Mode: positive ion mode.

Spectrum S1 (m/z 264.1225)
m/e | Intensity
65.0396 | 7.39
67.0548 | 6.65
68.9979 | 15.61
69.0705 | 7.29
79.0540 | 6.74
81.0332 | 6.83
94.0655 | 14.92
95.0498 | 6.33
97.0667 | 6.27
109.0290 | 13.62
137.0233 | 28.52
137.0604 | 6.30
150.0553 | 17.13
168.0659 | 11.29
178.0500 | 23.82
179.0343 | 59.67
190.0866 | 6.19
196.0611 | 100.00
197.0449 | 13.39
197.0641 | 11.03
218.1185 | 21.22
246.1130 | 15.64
Likely formula C14H17NO4 ([M+H]+, ion C14H18NO4+). RT = 516 s.
Fragment ions: 65.0396: C5H5+; 67.0548: C5H7+; 68.9979: C3HO2+; 69.0705: C5H9+; 79.0540: C6H7+; 81.0332: C5H5O+; 94.0655: C6H8N+; 95.0498: C6H7O+; 109.0290: C6H5O2+; 137.0233: C7H5O3+; 137.0604: C8H9O2+; 150.0553: C8H8NO2+; 168.0659: C8H10NO3+ loss of C6H8O; 178.0500: C9H8NO3+ loss of C5H10O; 179.0343: C9H7O4+ loss of C5H11N; 190.0866: C11H12NO2+ loss of C3H6O2; 196.0611: C9H10NO4+ loss of C5H8; 218.1185: C13H16NO2+ loss of CH2O2; 246.1130: C14H16NO3+ loss of H2O

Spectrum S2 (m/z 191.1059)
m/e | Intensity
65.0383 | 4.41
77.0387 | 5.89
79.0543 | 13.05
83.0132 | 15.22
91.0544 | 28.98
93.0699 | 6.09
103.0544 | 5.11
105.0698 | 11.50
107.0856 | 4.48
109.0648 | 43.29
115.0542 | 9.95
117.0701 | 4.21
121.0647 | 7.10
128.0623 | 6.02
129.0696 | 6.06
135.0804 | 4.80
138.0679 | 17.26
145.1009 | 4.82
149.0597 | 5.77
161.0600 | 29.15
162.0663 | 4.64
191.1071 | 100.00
The ion is C12H15O2+. RT = 516 s.
Fragment ions: 65.0383: C5H5+; 77.0387: C6H5+; 79.0543: C6H7+; 83.0132: C4H3O2+; 91.0544: C7H7+; 93.0699: C7H9+ loss of C5H6O2; 103.0544: C8H7+ loss of C4H8O2; 105.0698: C8H9+ loss of C4H6O2; 107.0856: C8H11+ loss of C4H4O2; 109.0648: C7H9O+ loss of C5H6O; 115.0542: C9H7+ loss of C3H8O2; 117.0701: C9H9+ loss of C3H6O2; 121.0647: C8H9O+ loss of C4H6O; 128.0623: C10H8+•; 129.0696: C10H9+ loss of C2H6O2; 135.0804: C9H11O+ loss of C3H4O; 138.0679: C8H10O2+•; 145.1009: C11H13+ loss of CH2O2; 149.0597: C9H9O2+ loss of C3H6; 161.0600: C10H9O2+ loss of C2H6; 191.1071: C12H15O2+ (precursor)

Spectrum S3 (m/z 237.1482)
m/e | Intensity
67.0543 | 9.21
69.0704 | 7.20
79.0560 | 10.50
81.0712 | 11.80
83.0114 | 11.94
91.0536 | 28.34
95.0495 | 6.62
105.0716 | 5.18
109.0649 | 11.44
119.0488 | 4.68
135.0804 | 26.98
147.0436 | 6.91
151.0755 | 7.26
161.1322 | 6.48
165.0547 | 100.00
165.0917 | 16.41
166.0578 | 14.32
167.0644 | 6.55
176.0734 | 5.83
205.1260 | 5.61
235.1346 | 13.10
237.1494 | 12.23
The ion is C14H21O3+. RT = 518 s.
Fragment ions: 67.0543: C5H7+; 69.0704: C5H9+; 91.0536: C7H7+; 95.0495: C6H7O+; 109.0649: C7H9O+; 119.0488: C8H7O+; 135.0804: C9H11O+; 151.0755: C9H11O2+ loss of C5H10O; 161.1322: C12H17+ loss of C2H4O3; 165.0547: C9H9O3+ loss of C5H12; 165.0917: C10H13O2+ loss of C4H8O; 237.1494: C14H21O3+ (precursor)

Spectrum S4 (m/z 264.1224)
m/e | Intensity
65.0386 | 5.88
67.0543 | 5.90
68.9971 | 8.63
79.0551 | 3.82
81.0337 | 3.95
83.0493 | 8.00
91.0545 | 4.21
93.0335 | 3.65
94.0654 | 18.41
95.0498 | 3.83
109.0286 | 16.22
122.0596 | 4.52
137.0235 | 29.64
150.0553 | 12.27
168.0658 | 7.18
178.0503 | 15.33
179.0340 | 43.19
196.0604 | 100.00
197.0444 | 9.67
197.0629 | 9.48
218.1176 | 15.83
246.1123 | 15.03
Likely formula C14H17NO4 ([M+H]+, ion C14H18NO4+). RT = 519 s.
Fragment ions: 65.0386: C5H5+; 67.0543: C5H7+; 68.9971: C3HO2+; 83.0493: C5H7O+; 91.0545: C7H7+; 94.0654: C6H8N+; 109.0286: C6H5O2+; 122.0596: C7H8NO+; 137.0235: C7H5O3+; 150.0553: C8H8NO2+; 168.0658: C8H10NO3+ loss of C6H8O; 178.0503: C9H8NO3+ loss of C5H10O; 179.0340: C9H7O4+ loss of C5H11N; 196.0604: C9H10NO4+ loss of C5H8; 218.1176: C13H16NO2+ loss of CH2O2; 246.1123: C14H16NO3+ loss of H2O

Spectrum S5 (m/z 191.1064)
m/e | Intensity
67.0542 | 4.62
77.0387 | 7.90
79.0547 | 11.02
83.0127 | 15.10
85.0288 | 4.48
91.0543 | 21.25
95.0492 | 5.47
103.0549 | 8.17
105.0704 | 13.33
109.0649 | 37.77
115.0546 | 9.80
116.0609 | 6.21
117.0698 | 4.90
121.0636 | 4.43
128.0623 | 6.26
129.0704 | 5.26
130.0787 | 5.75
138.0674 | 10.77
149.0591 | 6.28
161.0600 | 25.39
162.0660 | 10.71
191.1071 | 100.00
The ion is C12H15O2+. RT = 519 s.
Fragment ions: 67.0542: C5H7+; 77.0387: C6H5+; 79.0547: C6H7+; 83.0127: C4H3O2+; 85.0288: C4H5O2+; 91.0543: C7H7+; 95.0492: C6H7O+ loss of C6H8O; 103.0549: C8H7+ loss of C4H8O2; 105.0704: C8H9+ loss of C4H6O2; 109.0649: C7H9O+ loss of C5H6O; 115.0546: C9H7+ loss of C3H8O2; 117.0698: C9H9+ loss of C3H6O2; 128.0623: C10H8+•; 129.0704: C10H9+ loss of C2H6O2; 130.0787: C10H10+•; 138.0674: C8H10O2+•; 149.0591: C9H9O2+ loss of C3H6; 161.0600: C10H9O2+ loss of C2H6; 191.1071: C12H15O2+ (precursor)

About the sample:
Organism or sample type: Penicillium chrysogenum
Instrument: impact II
Preparation in this study: Fungal extracts analyzed on a Bruker Impact II QTOF mass spectrometer.
Sample: material: fungal extract
Study: Set of Amazonian fungal strains part 3
MassIVE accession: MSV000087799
